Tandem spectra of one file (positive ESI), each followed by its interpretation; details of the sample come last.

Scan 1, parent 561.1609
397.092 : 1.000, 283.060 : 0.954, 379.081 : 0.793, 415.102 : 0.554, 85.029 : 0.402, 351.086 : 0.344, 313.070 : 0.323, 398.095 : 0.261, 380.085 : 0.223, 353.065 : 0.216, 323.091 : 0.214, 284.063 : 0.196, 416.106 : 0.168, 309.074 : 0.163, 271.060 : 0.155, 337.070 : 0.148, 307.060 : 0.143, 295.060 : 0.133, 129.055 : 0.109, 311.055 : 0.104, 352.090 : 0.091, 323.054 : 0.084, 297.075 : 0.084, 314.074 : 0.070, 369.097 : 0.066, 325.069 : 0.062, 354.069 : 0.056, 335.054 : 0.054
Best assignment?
cassiaoccidentalin A, CC1OC(c2c(O)cc3oc(-c4ccc(O)cc4)cc(=O)c3c2O)C(OC2OC(C)C(O)C(O)C2O)C(=O)C1O or a close isomer (C27H28O13, [M+H]+). Likely class: Flavonoids. tR 180 s.
Assigned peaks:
85.029 = C4H5O2+
129.055 = C6H9O3+
271.060 = C15H11O5+
283.060 = C16H11O5+
295.060 = C17H11O5+
297.075 = C17H13O5+
307.060 = C18H11O5+
309.074 = C18H13O5+
311.055 = C17H11O6+
313.070 = C17H13O6+
323.054 = C18H11O6+
323.091 = C19H15O5+
325.069 = C18H13O6+
335.054 = C19H11O6+
337.070 = C19H13O6+
351.086 = C20H15O6+
353.065 = C19H13O7+
369.097 = C20H17O7+
379.081 = C21H15O7+
397.092 = C21H17O8+
415.102 = C21H19O9+
Candidates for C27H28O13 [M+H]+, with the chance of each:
17% cassiaoccidentalin A, CC1OC(c2c(O)cc3oc(-c4ccc(O)cc4)cc(=O)c3c2O)C(OC2OC(C)C(O)C(O)C2O)C(=O)C1O
4% CC1OC(c2c(O)cc(O)c3c(=O)cc(-c4ccc(O)cc4)oc23)C(OC2OC(C)C(O)C(O)C2O)C(=O)C1O
79% none of these

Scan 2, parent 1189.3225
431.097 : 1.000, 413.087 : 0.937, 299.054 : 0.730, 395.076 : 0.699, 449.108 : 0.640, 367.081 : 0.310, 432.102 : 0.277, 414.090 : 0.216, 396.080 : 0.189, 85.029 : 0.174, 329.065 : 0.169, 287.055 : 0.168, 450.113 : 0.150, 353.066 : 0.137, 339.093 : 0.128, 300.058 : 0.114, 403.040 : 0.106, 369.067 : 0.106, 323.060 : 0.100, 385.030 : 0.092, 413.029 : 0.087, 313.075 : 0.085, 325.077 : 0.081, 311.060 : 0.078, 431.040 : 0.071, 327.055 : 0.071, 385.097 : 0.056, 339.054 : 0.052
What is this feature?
Composition C54H61O30+; not identified further. Likely class: Flavonoids. tR 171 s.
Assigned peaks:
85.029 = C4H5O2+
287.055 = C15H11O6+
299.054 = C16H11O6+
311.060 = C10H15O11+
313.075 = C10H17O11+
323.060 = C11H15O11+
325.077 = C11H17O11+
327.055 = C10H15O12+
329.065 = C17H13O7+
339.054 = C11H15O12+
339.093 = C12H19O11+
353.066 = C19H13O7+
367.081 = C20H15O7+
369.067 = C12H17O13+
385.097 = C13H21O13+
395.076 = C21H15O8+
413.087 = C21H17O9+
431.097 = C21H19O10+
449.108 = C21H21O11+

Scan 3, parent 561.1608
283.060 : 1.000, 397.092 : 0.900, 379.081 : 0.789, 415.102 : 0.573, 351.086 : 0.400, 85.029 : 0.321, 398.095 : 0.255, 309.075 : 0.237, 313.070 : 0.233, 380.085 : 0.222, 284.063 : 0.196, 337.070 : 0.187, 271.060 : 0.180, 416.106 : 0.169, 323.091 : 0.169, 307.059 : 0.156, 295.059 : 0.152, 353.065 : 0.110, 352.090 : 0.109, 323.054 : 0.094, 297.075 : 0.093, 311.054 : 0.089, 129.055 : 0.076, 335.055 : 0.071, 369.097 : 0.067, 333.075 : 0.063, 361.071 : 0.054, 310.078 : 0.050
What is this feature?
cassiaoccidentalin A, CC1OC(c2c(O)cc3oc(-c4ccc(O)cc4)cc(=O)c3c2O)C(OC2OC(C)C(O)C(O)C2O)C(=O)C1O or a close isomer (C27H28O13, [M+H]+). Likely class: Flavonoids. tR 186 s.
Assigned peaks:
85.029 = C4H5O2+
129.055 = C6H9O3+
271.060 = C15H11O5+
283.060 = C16H11O5+
295.059 = C17H11O5+
297.075 = C17H13O5+
307.059 = C18H11O5+
309.075 = C18H13O5+
311.054 = C17H11O6+
313.070 = C17H13O6+
323.054 = C18H11O6+
323.091 = C19H15O5+
333.075 = C20H13O5+
335.055 = C19H11O6+
337.070 = C19H13O6+
351.086 = C20H15O6+
353.065 = C19H13O7+
369.097 = C20H17O7+
379.081 = C21H15O7+
397.092 = C21H17O8+
415.102 = C21H19O9+
Candidates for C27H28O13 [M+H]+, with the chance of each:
17% cassiaoccidentalin A, CC1OC(c2c(O)cc3oc(-c4ccc(O)cc4)cc(=O)c3c2O)C(OC2OC(C)C(O)C(O)C2O)C(=O)C1O
4% CC1OC(c2c(O)cc(O)c3c(=O)cc(-c4ccc(O)cc4)oc23)C(OC2OC(C)C(O)C(O)C2O)C(=O)C1O
79% none of these

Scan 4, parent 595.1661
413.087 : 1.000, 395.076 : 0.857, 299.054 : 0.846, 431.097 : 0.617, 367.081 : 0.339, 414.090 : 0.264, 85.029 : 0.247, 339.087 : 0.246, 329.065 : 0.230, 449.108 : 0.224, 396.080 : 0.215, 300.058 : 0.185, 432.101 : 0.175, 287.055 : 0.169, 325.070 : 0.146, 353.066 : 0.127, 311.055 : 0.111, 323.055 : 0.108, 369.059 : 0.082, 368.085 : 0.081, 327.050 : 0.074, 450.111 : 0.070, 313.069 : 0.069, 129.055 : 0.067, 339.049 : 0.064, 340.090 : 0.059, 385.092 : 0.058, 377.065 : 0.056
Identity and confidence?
Composition C27H31O15+; not identified further. tR 169 s.
Assigned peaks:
85.029 = C4H5O2+
129.055 = C6H9O3+
287.055 = C15H11O6+
299.054 = C16H11O6+
311.055 = C17H11O6+
313.069 = C17H13O6+
323.055 = C18H11O6+
325.070 = C18H13O6+
327.050 = C17H11O7+
329.065 = C17H13O7+
339.049 = C18H11O7+
339.087 = C19H15O6+
353.066 = C19H13O7+
367.081 = C20H15O7+
369.059 = C19H13O8+
385.092 = C20H17O8+
413.087 = C21H17O9+
431.097 = C21H19O10+
449.108 = C21H21O11+

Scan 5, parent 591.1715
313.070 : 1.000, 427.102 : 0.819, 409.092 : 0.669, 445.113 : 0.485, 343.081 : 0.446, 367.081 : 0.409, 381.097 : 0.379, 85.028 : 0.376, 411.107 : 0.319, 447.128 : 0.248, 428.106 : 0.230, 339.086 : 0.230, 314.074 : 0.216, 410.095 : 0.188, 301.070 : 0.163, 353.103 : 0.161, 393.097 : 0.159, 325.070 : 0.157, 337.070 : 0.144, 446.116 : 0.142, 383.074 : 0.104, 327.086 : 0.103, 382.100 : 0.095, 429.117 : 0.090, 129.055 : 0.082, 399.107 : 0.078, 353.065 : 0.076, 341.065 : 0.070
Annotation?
Ion C28H31O14+, likely [M+H]+ of C28H30O14; structure open. Likely class: Flavonoids. tR 186 s.
Assigned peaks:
85.028 = C4H5O2+
129.055 = C6H9O3+
301.070 = C16H13O6+
313.070 = C17H13O6+
325.070 = C18H13O6+
327.086 = C18H15O6+
337.070 = C19H13O6+
339.086 = C19H15O6+
341.065 = C18H13O7+
343.081 = C18H15O7+
353.065 = C19H13O7+
353.103 = C20H17O6+
367.081 = C20H15O7+
381.097 = C21H17O7+
393.097 = C22H17O7+
399.107 = C21H19O8+
409.092 = C22H17O8+
411.107 = C22H19O8+
427.102 = C22H19O9+
429.117 = C22H21O9+
445.113 = C22H21O10+
447.128 = C22H23O10+
Candidates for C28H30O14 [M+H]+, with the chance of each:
13% COc1cc(-c2cc(=O)c3c(O)c(C4OC(C)C(O)C(=O)C4OC4OC(C)C(O)C(O)C4O)c(O)cc3o2)ccc1O (in silico)
87% none of these

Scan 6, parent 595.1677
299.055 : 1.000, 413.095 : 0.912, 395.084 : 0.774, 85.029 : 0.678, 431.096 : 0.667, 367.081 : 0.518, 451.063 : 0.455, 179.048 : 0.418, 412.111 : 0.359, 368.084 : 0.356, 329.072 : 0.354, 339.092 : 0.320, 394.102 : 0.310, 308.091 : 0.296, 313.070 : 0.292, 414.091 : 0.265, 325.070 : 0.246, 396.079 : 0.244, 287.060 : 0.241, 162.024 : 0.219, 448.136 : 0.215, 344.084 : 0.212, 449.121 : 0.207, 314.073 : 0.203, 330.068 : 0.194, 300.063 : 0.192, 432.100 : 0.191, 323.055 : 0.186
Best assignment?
Composition C27H31O15+; not identified further. tR 184 s.
Assigned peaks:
85.029 = C4H5O2+
179.048 = C13H7O+
287.060 = C8H15O11+
299.055 = C16H11O6+
300.063 = C16H12O6+•
313.070 = C17H13O6+
323.055 = C18H11O6+
325.070 = C18H13O6+
329.072 = C10H17O12+
339.092 = C12H19O11+
367.081 = C20H15O7+
395.084 = C14H19O13+
431.096 = C21H19O10+
448.136 = C22H24O10+•
449.121 = C25H21O8+

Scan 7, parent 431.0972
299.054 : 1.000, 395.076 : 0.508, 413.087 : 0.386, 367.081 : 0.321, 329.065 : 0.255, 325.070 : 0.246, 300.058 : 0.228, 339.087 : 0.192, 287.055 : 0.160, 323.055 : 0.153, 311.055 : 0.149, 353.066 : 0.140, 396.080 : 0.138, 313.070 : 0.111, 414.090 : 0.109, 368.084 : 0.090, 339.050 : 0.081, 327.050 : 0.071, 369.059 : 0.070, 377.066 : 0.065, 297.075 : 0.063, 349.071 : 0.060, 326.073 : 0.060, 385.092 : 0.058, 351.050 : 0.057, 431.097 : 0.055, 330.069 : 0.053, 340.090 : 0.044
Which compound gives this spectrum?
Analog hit: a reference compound | O=C1c2c(O)cc(O)cc2OC(c2ccc(O)c(OC3OC(CO)C(O)C(O)C3O)c2)C1O | [M+H-H2O]+ | delta -18.0106 | -H2O. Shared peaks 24, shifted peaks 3. That gives C21H19O10+. The formula is firmer than the structure. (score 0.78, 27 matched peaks). tR 175 s.
Assigned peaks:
287.055 = C15H11O6+
297.075 = C17H13O5+
299.054 = C16H11O6+
311.055 = C17H11O6+
313.070 = C17H13O6+
325.070 = C18H13O6+
327.050 = C17H11O7+
329.065 = C17H13O7+
339.087 = C19H15O6+ loss of C2H4O4
349.071 = C20H13O6+ loss of CH6O4
353.066 = C19H13O7+ loss of C2H6O3
367.081 = C20H15O7+ loss of CH2O2 + H2O
377.066 = C21H13O7+ loss of 3 H2O
395.076 = C21H15O8+ loss of 2 H2O
413.087 = C21H17O9+ loss of H2O
431.097 = C21H19O10+ precursor

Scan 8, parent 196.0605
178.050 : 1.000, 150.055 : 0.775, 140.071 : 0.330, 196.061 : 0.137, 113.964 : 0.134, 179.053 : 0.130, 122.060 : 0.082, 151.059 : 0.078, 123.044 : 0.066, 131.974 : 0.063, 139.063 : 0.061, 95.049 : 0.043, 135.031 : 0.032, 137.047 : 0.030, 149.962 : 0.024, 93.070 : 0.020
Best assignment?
Ion C9H10NO4+, likely [M+H]+ of C9H9NO4; structure open. tR 183 s.
Assigned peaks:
95.049 = C6H7O+
122.060 = C7H8NO+ loss of C2H2O3
123.044 = C7H7O2+ loss of C2H3NO2
140.071 = C7H10NO2+ loss of C2O2
150.055 = C8H8NO2+ loss of CH2O2
178.050 = C9H8NO3+ loss of H2O
196.061 = C9H10NO4+ precursor
Candidates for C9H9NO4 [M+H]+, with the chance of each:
42% 2-Hydroxy-7-methoxy-2H-1,4-benzoxazin-3(4H)-one, COc1ccc2c(c1)OC(O)C(=O)N2
58% none of these

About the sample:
Source: Zea mays with Bacillus subtilis
MS platform: Q-Exactive
Preparation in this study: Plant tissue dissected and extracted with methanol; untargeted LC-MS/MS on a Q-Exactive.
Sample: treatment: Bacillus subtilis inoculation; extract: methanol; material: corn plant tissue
Dataset: Corn-Bacillus Interaction V
